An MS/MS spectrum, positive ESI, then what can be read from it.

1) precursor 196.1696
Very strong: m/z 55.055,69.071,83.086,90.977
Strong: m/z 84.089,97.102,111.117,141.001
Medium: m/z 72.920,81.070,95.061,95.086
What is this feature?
The ion is C12H22NO+. (p = 0.95). RT = 60 s

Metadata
Study organism: Water
Preparation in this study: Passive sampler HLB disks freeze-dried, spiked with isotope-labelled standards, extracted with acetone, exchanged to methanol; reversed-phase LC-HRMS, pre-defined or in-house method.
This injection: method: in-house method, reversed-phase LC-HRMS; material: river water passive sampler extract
Tags: Network
MassIVE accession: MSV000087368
